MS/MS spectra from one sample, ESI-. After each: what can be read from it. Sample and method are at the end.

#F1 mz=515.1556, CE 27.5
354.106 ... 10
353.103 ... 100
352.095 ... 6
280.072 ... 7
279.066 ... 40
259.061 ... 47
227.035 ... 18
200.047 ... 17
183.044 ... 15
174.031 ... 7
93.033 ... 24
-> Likely formula C26H28O11 ([M-H]-, ion C26H27O11-). (p = 0.98).
Assigned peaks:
227.035 C13H7O4-
259.061 C14H11O5-
279.066 C17H11O4-
353.103 C20H17O6-

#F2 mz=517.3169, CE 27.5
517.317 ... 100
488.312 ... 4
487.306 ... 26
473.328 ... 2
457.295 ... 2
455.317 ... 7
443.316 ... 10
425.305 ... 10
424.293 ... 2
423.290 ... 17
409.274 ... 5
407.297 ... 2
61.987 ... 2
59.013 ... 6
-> Likely formula C30H46O7 ([M-H]-, ion C30H45O7-). (p = 0.98).
Assigned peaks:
407.297 C28H39O2-
423.290 C28H39O3- (loss of C2H6O4)
425.305 C28H41O3- (loss of C2H4O4)
443.316 C28H43O4- (loss of C2H2O3)
455.317 C29H43O4- (loss of CH2O3)
473.328 C29H45O5- (loss of CO2)
487.306 C29H43O6- (loss of CH2O)
517.317 C30H45O7- precursor

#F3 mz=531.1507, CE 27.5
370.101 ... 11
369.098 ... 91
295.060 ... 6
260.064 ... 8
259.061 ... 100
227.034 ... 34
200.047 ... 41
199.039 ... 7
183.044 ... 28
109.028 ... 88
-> Likely formula C26H28O12 ([M-H]-, ion C26H27O12-). (p = 0.99).
Assigned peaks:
183.044 C12H7O2-
227.034 C13H7O4-
259.061 C14H11O5-
369.098 C20H17O7-

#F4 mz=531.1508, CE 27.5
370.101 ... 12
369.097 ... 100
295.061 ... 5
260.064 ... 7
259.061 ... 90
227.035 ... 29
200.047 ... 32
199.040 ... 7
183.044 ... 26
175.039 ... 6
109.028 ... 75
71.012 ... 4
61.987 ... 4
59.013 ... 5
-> Likely formula C26H28O12 ([M-H]-, ion C26H27O12-). (p = 0.99).
Assigned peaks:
199.040 C12H7O3-
227.035 C13H7O4-
259.061 C14H11O5-
295.061 C17H11O5-
369.097 C20H17O7-

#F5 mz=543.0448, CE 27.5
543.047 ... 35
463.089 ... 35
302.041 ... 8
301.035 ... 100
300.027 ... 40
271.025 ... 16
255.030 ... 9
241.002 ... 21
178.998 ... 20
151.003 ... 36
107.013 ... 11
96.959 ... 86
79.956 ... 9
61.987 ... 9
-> The ion is C21H19O15S-. Class: Flavonoids. (p = 1.00).
Assigned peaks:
241.002 C6H9O8S-
300.027 C15H8O7-•
301.035 C15H9O7-
463.089 C21H19O12- (loss of SO3)
543.047 C21H19O15S- precursor

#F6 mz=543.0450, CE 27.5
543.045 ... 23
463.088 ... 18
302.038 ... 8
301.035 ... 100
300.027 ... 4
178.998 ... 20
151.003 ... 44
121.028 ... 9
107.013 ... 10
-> Likely formula C21H20O15S ([M-H]-, ion C21H19O15S-). Class: Flavonoids. (p = 0.99).
Assigned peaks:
301.035 C15H9O7-
463.088 C21H19O12- (loss of SO3)
543.045 C21H19O15S- precursor

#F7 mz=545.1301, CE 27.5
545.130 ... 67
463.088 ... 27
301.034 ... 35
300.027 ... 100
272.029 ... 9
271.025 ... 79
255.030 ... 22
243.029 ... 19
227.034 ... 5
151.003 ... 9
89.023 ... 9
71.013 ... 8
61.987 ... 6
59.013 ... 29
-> Likely formula C26H26O13 ([M-H]-, ion C26H25O13-). Class: Flavonoids. (p = 0.94).
Assigned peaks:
243.029 C13H7O5-
300.027 C15H8O7-•
463.088 C21H19O12- (loss of C5H6O)
545.130 C26H25O13- precursor

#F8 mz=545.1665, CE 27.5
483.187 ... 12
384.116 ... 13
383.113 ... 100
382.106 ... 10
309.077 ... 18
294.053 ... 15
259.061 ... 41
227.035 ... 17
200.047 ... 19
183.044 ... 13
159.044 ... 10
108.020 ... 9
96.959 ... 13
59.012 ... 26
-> Likely formula C27H30O12 ([M-H]-, ion C27H29O12-). (p = 0.96).
Assigned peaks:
200.047 C12H8O3-•
227.035 C13H7O4-
259.061 C14H11O5-
294.053 C17H10O5-•
309.077 C18H13O5-
383.113 C21H19O7-

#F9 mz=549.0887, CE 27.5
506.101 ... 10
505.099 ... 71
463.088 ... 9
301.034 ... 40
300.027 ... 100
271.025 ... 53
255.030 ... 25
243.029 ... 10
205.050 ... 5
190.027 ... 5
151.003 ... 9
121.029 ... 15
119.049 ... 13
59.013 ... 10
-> Likely formula C24H22O15 ([M-H]-, ion C24H21O15-). Class: Flavonoids. (p = 0.97).
Chance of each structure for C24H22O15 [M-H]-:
Quercetin 3-O-malonylglucoside, O=C(O)CC(=O)OCC1OC(Oc2c(-c3ccc(O)c(O)c3)oc3cc(O)cc(O)c3c2=O)C(O)C(O)C1O, p=0.30
O=C(O)CC(=O)OC1C(Oc2c(-c3ccc(O)c(O)c3)oc3cc(O)cc(O)c3c2=O)OC(CO)C(O)C1O, p=0.08
O=C(O)CC(=O)OC1C(O)C(CO)OC(Oc2c(-c3ccc(O)c(O)c3)oc3cc(O)cc(O)c3c2=O)C1O, p=0.06
something else, p=0.56
Assigned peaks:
205.050 C11H9O4-
243.029 C13H7O5-
300.027 C15H8O7-•
463.088 C21H19O12- (loss of C3H2O3)
505.099 C23H21O13- (loss of CO2)

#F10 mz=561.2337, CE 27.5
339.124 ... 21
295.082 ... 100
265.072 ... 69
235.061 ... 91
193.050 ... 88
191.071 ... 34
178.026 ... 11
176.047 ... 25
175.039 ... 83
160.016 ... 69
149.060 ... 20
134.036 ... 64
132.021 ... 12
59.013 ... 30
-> Likely formula C29H38O11 ([M-H]-, ion C29H37O11-). (p = 0.97).
Assigned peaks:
191.071 C11H11O3-
193.050 C10H9O4-
235.061 C12H11O5-
265.072 C13H13O6-
295.082 C14H15O7-
339.124 C20H19O5-

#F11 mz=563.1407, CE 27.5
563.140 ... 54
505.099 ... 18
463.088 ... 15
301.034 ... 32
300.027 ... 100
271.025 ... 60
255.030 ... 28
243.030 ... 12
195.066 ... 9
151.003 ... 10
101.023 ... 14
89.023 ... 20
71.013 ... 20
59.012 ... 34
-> Likely formula C26H28O14 ([M-H]-, ion C26H27O14-). Class: Flavonoids. (p = 0.98).
Assigned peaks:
195.066 C10H11O4-
243.030 C13H7O5-
300.027 C15H8O7-•
463.088 C21H19O12-
505.099 C23H21O13- (loss of C3H6O)
563.140 C26H27O14- precursor

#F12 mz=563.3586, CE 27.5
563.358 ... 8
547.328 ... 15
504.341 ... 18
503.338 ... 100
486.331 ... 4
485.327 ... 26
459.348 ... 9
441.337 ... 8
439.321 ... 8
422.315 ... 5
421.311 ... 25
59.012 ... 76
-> The ion is C32H51O8-. (p = 0.99).
Assigned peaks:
421.311 C29H41O2-
439.321 C29H43O3-
441.337 C29H45O3-
459.348 C29H47O4-
485.327 C30H45O5- (loss of C2H6O3)
503.338 C30H47O6- (loss of C2H4O2)
547.328 C31H47O8- (loss of CH4)
563.358 C32H51O8- precursor

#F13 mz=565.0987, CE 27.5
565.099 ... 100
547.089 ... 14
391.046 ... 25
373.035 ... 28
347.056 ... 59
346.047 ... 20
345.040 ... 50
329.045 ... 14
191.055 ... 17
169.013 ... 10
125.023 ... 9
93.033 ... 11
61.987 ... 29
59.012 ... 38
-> The ion is C28H21O13-. (p = 0.95).
Assigned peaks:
169.013 C7H5O5-
347.056 C20H11O6-
391.046 C21H11O8-
547.089 C28H19O12- (loss of H2O)
565.099 C28H21O13- precursor

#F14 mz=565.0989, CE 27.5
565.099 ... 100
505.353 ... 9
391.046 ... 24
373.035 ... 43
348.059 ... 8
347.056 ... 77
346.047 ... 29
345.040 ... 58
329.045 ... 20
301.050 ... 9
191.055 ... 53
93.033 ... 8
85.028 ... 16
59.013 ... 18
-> Likely formula C28H22O13 ([M-H]-, ion C28H21O13-). (p = 0.95).
Assigned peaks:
347.056 C20H11O6-
391.046 C21H11O8-
565.099 C28H21O13- precursor

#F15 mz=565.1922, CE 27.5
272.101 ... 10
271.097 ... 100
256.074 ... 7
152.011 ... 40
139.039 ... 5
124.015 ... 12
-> Likely formula C27H34O13 ([M-H]-, ion C27H33O13-). (p = 0.96).
Assigned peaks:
271.097 C16H15O4-

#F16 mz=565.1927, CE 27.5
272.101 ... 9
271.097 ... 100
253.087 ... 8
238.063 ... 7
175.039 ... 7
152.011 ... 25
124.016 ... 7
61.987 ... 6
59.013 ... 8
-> Likely formula C27H34O13 ([M-H]-, ion C27H33O13-). (p = 0.93).
Assigned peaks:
253.087 C16H13O3-
271.097 C16H15O4-

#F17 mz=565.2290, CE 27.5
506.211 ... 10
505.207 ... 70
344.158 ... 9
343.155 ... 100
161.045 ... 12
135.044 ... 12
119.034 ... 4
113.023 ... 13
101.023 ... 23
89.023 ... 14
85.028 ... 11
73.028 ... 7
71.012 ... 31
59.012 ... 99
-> No confident match or formula.

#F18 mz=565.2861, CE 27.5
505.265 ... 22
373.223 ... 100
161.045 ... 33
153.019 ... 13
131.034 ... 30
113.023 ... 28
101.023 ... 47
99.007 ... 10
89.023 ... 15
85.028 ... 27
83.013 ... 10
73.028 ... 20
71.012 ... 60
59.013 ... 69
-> Unassigned.

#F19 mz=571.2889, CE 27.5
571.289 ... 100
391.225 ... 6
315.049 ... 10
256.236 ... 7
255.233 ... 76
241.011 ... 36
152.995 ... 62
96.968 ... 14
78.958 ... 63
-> Level 3: LPI 16:0 | C25H49O12P | [M-H]-.
Assigned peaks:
241.011 C6H10O8P-
255.233 C16H31O2-
315.049 C9H16O10P-
391.225 C19H36O6P-
571.289 C25H48O12P- precursor

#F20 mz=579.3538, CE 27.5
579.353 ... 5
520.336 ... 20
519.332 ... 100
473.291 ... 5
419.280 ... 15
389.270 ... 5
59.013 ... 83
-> The ion is C32H51O9-. (p = 0.92).
Assigned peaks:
389.270 C24H37O4-
419.280 C25H39O5-
473.291 C28H41O6-
519.332 C30H47O7- (loss of C2H4O2)
579.353 C32H51O9- precursor

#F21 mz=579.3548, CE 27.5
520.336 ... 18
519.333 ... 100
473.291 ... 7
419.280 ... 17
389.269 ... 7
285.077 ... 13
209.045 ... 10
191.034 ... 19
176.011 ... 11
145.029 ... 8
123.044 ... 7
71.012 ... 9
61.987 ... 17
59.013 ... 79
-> The ion is C32H51O9-. (p = 0.92).
Assigned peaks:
191.034 C10H7O4-
209.045 C10H9O5-
285.077 C16H13O5-
389.269 C24H37O4-
419.280 C25H39O5-
473.291 C28H41O6-
519.333 C30H47O7- (loss of C2H4O2)

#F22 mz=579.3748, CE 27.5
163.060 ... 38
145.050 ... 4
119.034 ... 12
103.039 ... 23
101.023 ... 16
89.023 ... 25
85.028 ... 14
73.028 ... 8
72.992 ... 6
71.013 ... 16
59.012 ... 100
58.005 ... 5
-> No annotation.

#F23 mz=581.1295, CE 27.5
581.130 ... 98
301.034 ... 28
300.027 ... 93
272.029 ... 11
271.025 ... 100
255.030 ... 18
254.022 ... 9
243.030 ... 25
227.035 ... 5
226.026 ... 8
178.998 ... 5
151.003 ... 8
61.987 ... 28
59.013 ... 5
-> The ion is C29H25O13-. Class: Flavonoids. (p = 1.00).
Assigned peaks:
227.035 C13H7O4-
243.030 C13H7O5-
300.027 C15H8O7-•
581.130 C29H25O13- precursor

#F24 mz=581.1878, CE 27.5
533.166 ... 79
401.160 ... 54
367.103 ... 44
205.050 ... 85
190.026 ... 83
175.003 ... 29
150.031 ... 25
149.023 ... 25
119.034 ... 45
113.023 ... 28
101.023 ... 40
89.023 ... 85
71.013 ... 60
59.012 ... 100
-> The ion is best explained as C27H24F3N8O4-.
Assigned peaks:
113.023 C3H3N3O2-•
367.103 C16H14F3N4O3-
401.160 C21H20F3N4O-
533.166 C26H20F3N8O2- (loss of CH4O2)

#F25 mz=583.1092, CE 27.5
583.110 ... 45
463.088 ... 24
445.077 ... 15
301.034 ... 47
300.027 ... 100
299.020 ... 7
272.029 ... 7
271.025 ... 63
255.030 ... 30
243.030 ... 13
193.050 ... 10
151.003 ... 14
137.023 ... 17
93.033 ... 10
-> Likely formula C28H24O14 ([M-H]-, ion C28H23O14-). (p = 0.98).
Chance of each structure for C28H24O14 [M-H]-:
quercetin 3-(6''-p-hydroxybenzoylgalactoside), O=C(OCC1OC(Oc2c(-c3ccc(O)c(O)c3)oc3cc(O)cc(O)c3c2=O)C(O)C(O)C1O)c1ccc(O)cc1, p=0.14
O=C(OC1C(Oc2c(-c3ccc(O)c(O)c3)oc3cc(O)cc(O)c3c2=O)OC(CO)C(O)C1O)c1ccc(O)cc1 (in silico), p=0.12
something else, p=0.74
Assigned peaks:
193.050 C10H9O4-
243.030 C13H7O5-
300.027 C15H8O7-•
445.077 C21H17O11-
463.088 C21H19O12-
583.110 C28H23O14- precursor

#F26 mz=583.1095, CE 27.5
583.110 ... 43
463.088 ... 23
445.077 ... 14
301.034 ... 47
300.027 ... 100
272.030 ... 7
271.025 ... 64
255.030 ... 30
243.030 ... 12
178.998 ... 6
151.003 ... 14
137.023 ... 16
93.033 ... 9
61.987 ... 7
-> Likely formula C28H24O14 ([M-H]-, ion C28H23O14-). (p = 0.99).
Chance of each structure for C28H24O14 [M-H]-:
quercetin 3-(6''-p-hydroxybenzoylgalactoside), O=C(OCC1OC(Oc2c(-c3ccc(O)c(O)c3)oc3cc(O)cc(O)c3c2=O)C(O)C(O)C1O)c1ccc(O)cc1, p=0.14
O=C(OC1C(Oc2c(-c3ccc(O)c(O)c3)oc3cc(O)cc(O)c3c2=O)OC(CO)C(O)C1O)c1ccc(O)cc1 (in silico), p=0.12
something else, p=0.74
Assigned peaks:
243.030 C13H7O5-
300.027 C15H8O7-•
445.077 C21H17O11-
463.088 C21H19O12-
583.110 C28H23O14- precursor

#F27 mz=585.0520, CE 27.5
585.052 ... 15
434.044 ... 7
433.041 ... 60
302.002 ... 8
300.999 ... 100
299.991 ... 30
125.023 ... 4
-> Likely formula C26H18O16 ([M-H]-, ion C26H17O16-). Class: Tannins. (p = 1.00).
Chance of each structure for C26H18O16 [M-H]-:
O=C(OC1C(Oc2cc3c(=O)oc4c(O)c(O)cc5c(=O)oc(c2O)c3c45)OCC(O)C1O)c1cc(O)c(O)c(O)c1 (in silico), p=0.07
O=C(OC1COC(Oc2cc3c(=O)oc4c(O)c(O)cc5c(=O)oc(c2O)c3c45)C(O)C1O)c1cc(O)c(O)c(O)c1 (in silico), p=0.04
O=C(OC1C(O)COC(Oc2cc3c(=O)oc4c(O)c(O)cc5c(=O)oc(c2O)c3c45)C1O)c1cc(O)c(O)c(O)c1 (in silico), p=0.03
something else, p=0.86
Assigned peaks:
433.041 C19H13O12-
585.052 C26H17O16- precursor

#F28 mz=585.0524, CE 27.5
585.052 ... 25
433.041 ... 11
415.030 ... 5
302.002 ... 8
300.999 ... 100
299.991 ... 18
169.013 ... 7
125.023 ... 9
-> Likely formula C26H18O16 ([M-H]-, ion C26H17O16-). Class: Tannins. (p = 1.00).
Chance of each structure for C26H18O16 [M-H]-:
O=C(OC1C(Oc2cc3c(=O)oc4c(O)c(O)cc5c(=O)oc(c2O)c3c45)OCC(O)C1O)c1cc(O)c(O)c(O)c1 (in silico), p=0.07
O=C(OC1COC(Oc2cc3c(=O)oc4c(O)c(O)cc5c(=O)oc(c2O)c3c45)C(O)C1O)c1cc(O)c(O)c(O)c1 (in silico), p=0.04
O=C(OC1C(O)COC(Oc2cc3c(=O)oc4c(O)c(O)cc5c(=O)oc(c2O)c3c45)C1O)c1cc(O)c(O)c(O)c1 (in silico), p=0.03
something else, p=0.86
Assigned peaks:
415.030 C19H11O11-
433.041 C19H13O12-
585.052 C26H17O16- precursor

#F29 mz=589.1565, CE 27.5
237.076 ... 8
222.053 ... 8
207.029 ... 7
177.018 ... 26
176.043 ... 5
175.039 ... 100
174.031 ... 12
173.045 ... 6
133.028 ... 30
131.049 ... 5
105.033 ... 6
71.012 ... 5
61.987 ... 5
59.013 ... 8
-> Not annotated.

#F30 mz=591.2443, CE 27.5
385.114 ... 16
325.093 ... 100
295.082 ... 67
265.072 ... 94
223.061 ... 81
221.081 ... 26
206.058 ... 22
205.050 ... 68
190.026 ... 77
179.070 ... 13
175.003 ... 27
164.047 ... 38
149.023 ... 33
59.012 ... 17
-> Likely formula C30H40O12 ([M-H]-, ion C30H39O12-). (p = 0.97).
Assigned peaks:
190.026 C10H6O4-•
205.050 C11H9O4-
221.081 C12H13O4-
223.061 C11H11O5-
265.072 C13H13O6-
295.082 C14H15O7-
325.093 C15H17O8-
385.114 C17H21O10-

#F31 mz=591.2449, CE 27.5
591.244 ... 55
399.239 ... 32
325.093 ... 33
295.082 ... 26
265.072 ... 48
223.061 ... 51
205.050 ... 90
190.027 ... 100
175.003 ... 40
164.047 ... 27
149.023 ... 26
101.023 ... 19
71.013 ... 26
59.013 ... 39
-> Likely formula C30H40O12 ([M-H]-, ion C30H39O12-). (p = 0.97).
Assigned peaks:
190.027 C10H6O4-•
205.050 C11H9O4-
223.061 C11H11O5-
265.072 C13H13O6-
295.082 C14H15O7-
325.093 C15H17O8-
591.244 C30H39O12- precursor

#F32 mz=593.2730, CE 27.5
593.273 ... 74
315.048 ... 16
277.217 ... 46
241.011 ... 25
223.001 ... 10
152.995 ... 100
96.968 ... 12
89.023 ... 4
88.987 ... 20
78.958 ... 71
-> Fragments are those of a lysophosphatidylinositol. Mass fits LPI 18:3, C27H47O12P, as [M-H]-.
Assigned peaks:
223.001 C6H8O7P-
241.011 C6H10O8P-
277.217 C18H29O2-
315.048 C9H16O10P-
593.273 C27H46O12P- precursor

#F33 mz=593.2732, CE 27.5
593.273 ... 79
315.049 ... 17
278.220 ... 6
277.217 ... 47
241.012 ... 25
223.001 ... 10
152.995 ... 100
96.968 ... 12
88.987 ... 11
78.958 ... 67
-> Fragments are those of a lysophosphatidylinositol. Mass fits LPI 18:3, C27H47O12P, as [M-H]-.
Assigned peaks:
223.001 C6H8O7P-
241.012 C6H10O8P-
277.217 C18H29O2-
315.049 C9H16O10P-
593.273 C27H46O12P- precursor

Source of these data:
Study organism: Carya illinoinensis
Acquired on: Q Exactive
Data set: Reference metabolome of Carya illinoinensis, several tissues, redundant spectra removed
